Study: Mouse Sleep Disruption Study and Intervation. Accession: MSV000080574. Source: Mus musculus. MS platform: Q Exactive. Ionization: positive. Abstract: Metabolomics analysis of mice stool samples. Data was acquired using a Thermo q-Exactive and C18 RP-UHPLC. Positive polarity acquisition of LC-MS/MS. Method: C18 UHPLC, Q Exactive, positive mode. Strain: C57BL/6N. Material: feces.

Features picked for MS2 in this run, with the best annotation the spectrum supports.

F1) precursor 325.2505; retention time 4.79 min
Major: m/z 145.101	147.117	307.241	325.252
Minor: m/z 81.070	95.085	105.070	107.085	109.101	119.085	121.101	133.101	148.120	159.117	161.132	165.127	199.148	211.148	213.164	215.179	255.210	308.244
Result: Ion formula C23H33O+; adduct and structure open.
Peak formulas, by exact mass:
- m/z 81.070 C6H9+
- m/z 95.085 C7H11+
- m/z 105.070 C8H9+
- m/z 107.085 C8H11+
- m/z 109.101 C8H13+
- m/z 119.085 C9H11+
- m/z 133.101 C10H13+
- m/z 145.101 C11H13+
- m/z 147.117 C11H15+
- m/z 159.117 C12H15+
- m/z 161.132 C12H17+
- m/z 165.127 C11H17O+
- m/z 199.148 C15H19+
- m/z 211.148 C16H19+
- m/z 213.164 C16H21+
- m/z 215.179 C16H23+
- m/z 255.210 C19H27+ (loss of C4H6O)
- m/z 307.241 C23H31+ (loss of H2O)
- m/z 325.252 C23H33O+ (precursor)

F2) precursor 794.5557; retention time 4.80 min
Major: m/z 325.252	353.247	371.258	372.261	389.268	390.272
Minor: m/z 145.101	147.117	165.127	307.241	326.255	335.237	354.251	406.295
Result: Ion formula C48H76NO8+; adduct and structure open. Another ion of the same compound would help confirm this.
Peak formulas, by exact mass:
- m/z 147.117 C11H15+
- m/z 307.241 C23H31+
- m/z 325.252 C23H33O+
- m/z 335.237 C24H31O+
- m/z 353.247 C24H33O2+
- m/z 371.258 C24H35O3+
- m/z 389.268 C24H37O4+
- m/z 406.295 C24H40NO4+

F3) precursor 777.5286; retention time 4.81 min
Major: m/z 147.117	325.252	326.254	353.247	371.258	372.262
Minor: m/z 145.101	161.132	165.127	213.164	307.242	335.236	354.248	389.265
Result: Ion formula C48H73O8+; adduct and structure open.
Peak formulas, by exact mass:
- m/z 145.101 C11H13+
- m/z 147.117 C11H15+
- m/z 161.132 C12H17+
- m/z 165.127 C11H17O+
- m/z 307.242 C23H31+
- m/z 325.252 C23H33O+
- m/z 335.236 C24H31O+
- m/z 353.247 C24H33O2+
- m/z 371.258 C24H35O3+

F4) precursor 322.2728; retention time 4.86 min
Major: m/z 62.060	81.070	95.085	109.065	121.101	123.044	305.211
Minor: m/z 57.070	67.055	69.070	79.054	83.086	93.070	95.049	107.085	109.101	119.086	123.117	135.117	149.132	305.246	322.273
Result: N-acylethanolamine; NAE 18:3; C20H35NO2; [M+H]+.
Peak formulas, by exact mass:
- m/z 57.070 C4H9+
- m/z 62.060 C2H8NO+
- m/z 67.055 C5H7+
- m/z 69.070 C5H9+
- m/z 79.054 C6H7+
- m/z 81.070 C6H9+
- m/z 83.086 C6H11+
- m/z 93.070 C7H9+
- m/z 95.049 C6H7O+
- m/z 95.085 C7H11+
- m/z 107.085 C8H11+
- m/z 109.065 C7H9O+
- m/z 109.101 C8H13+
- m/z 119.086 C9H11+
- m/z 123.044 C7H7O2+
- m/z 123.117 C9H15+
- m/z 135.117 C10H15+
- m/z 149.132 C11H17+
- m/z 305.246 C20H33O2+ (loss of NH3)
- m/z 322.273 C20H36NO2+ (precursor)

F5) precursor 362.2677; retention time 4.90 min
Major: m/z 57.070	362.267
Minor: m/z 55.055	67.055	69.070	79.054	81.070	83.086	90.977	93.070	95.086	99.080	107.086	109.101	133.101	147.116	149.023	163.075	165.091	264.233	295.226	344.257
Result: Best ion formula, uncertain: C22H36NO3+.
Peak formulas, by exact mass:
- m/z 55.055 C4H7+
- m/z 57.070 C4H9+
- m/z 67.055 C5H7+
- m/z 69.070 C5H9+
- m/z 79.054 C6H7+
- m/z 81.070 C6H9+
- m/z 83.086 C6H11+
- m/z 93.070 C7H9+
- m/z 95.086 C7H11+
- m/z 99.080 C6H11O+
- m/z 107.086 C8H11+
- m/z 109.101 C8H13+
- m/z 133.101 C10H13+
- m/z 147.116 C11H15+
- m/z 149.023 C8H5O3+
- m/z 163.075 C10H11O2+
- m/z 165.091 C10H13O2+
- m/z 264.233 C17H30NO+ (loss of C5H6O2)
- m/z 295.226 C18H31O3+ (loss of C4H5N)
- m/z 344.257 C22H34NO2+ (loss of H2O)
- m/z 362.267 C22H36NO3+ (precursor)

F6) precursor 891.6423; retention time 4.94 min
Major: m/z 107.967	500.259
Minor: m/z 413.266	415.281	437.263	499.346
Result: No annotation.

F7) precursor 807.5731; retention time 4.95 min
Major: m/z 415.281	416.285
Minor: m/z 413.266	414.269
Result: Ion formula C48H80NaO8+; adduct and structure open.
Peak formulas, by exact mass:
- m/z 413.266 C24H38NaO4+
- m/z 415.281 C24H40NaO4+

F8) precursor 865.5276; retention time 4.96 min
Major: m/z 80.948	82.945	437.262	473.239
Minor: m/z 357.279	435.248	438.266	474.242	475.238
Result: Unassigned.

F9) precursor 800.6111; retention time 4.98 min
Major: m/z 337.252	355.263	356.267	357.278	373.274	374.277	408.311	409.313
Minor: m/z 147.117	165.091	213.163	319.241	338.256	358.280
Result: No annotation.

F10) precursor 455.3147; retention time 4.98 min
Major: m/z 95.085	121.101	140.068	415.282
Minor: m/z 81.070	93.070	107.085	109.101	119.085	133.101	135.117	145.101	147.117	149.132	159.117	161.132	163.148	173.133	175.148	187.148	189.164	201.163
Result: Ion formula C29H43O4+; adduct and structure open.
Peak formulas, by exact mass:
- m/z 81.070 C6H9+
- m/z 93.070 C7H9+
- m/z 95.085 C7H11+
- m/z 107.085 C8H11+
- m/z 109.101 C8H13+
- m/z 119.085 C9H11+
- m/z 133.101 C10H13+
- m/z 135.117 C10H15+
- m/z 145.101 C11H13+
- m/z 147.117 C11H15+
- m/z 149.132 C11H17+
- m/z 159.117 C12H15+
- m/z 161.132 C12H17+
- m/z 163.148 C12H19+
- m/z 173.133 C13H17+
- m/z 175.148 C13H19+
- m/z 187.148 C14H19+
- m/z 189.164 C14H21+
- m/z 201.163 C15H21+
- m/z 415.282 C26H39O4+ (loss of C3H4)

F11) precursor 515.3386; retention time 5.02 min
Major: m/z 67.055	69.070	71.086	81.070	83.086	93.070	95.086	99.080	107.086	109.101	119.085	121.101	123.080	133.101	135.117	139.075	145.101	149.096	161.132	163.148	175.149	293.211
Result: Not annotated.

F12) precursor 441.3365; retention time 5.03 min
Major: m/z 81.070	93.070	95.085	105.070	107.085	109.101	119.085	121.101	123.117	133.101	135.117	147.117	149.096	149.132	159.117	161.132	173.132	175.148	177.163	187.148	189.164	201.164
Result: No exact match. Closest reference: Obeticholic acid, CCC1C(O)C2C3CCC(C(C)CCC(=O)O)C3(C)CCC2C2(C)CCC(O)CC12 ([M+H-2H2O]+ 385.3101), shifted by +56.0262 (+C3H4O). 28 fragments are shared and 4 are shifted. That gives C29H45O3+. The formula is firmer than the structure.
Peak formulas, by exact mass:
- m/z 81.070 C6H9+
- m/z 93.070 C7H9+
- m/z 95.085 C7H11+
- m/z 105.070 C8H9+
- m/z 107.085 C8H11+
- m/z 109.101 C8H13+
- m/z 119.085 C9H11+
- m/z 123.117 C9H15+
- m/z 133.101 C10H13+
- m/z 135.117 C10H15+
- m/z 147.117 C11H15+
- m/z 149.096 C10H13O+
- m/z 149.132 C11H17+
- m/z 159.117 C12H15+
- m/z 161.132 C12H17+
- m/z 173.132 C13H17+
- m/z 175.148 C13H19+
- m/z 177.163 C13H21+
- m/z 187.148 C14H19+
- m/z 189.164 C14H21+
- m/z 201.164 C15H21+

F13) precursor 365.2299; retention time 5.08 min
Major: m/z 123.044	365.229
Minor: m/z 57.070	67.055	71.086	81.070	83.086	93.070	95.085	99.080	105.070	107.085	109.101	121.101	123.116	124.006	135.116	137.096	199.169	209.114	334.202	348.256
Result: Ion formula C19H34NaO5+; adduct and structure open. Another ion of the same compound would help confirm this.
Peak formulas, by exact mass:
- m/z 57.070 C4H9+
- m/z 67.055 C5H7+
- m/z 71.086 C5H11+
- m/z 81.070 C6H9+
- m/z 83.086 C6H11+
- m/z 93.070 C7H9+
- m/z 95.085 C7H11+
- m/z 99.080 C6H11O+
- m/z 105.070 C8H9+
- m/z 107.085 C8H11+
- m/z 109.101 C8H13+
- m/z 123.044 C7H7O2+
- m/z 123.116 C9H15+
- m/z 135.116 C10H15+
- m/z 137.096 C9H13O+
- m/z 199.169 C12H23O2+
- m/z 209.114 C10H18NaO3+
- m/z 365.229 C19H34NaO5+ (precursor)

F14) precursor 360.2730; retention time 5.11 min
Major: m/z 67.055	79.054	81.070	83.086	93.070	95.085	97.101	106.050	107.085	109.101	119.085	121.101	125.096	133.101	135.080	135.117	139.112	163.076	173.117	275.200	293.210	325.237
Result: Ion formula C19H38NO5+; adduct and structure open.
Peak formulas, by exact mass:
- m/z 67.055 C5H7+
- m/z 79.054 C6H7+
- m/z 81.070 C6H9+
- m/z 83.086 C6H11+
- m/z 93.070 C7H9+
- m/z 95.085 C7H11+
- m/z 97.101 C7H13+
- m/z 107.085 C8H11+
- m/z 109.101 C8H13+
- m/z 119.085 C9H11+
- m/z 125.096 C8H13O+
- m/z 133.101 C10H13+
- m/z 135.080 C9H11O+
- m/z 135.117 C10H15+
- m/z 139.112 C9H15O+
- m/z 163.076 C10H11O2+
- m/z 173.117 C9H17O3+
- m/z 275.200 C18H27O2+ (loss of CH11NO3)
- m/z 293.210 C18H29O3+ (loss of CH9NO2)
- m/z 325.237 C19H33O4+ (loss of H2O + NH3)
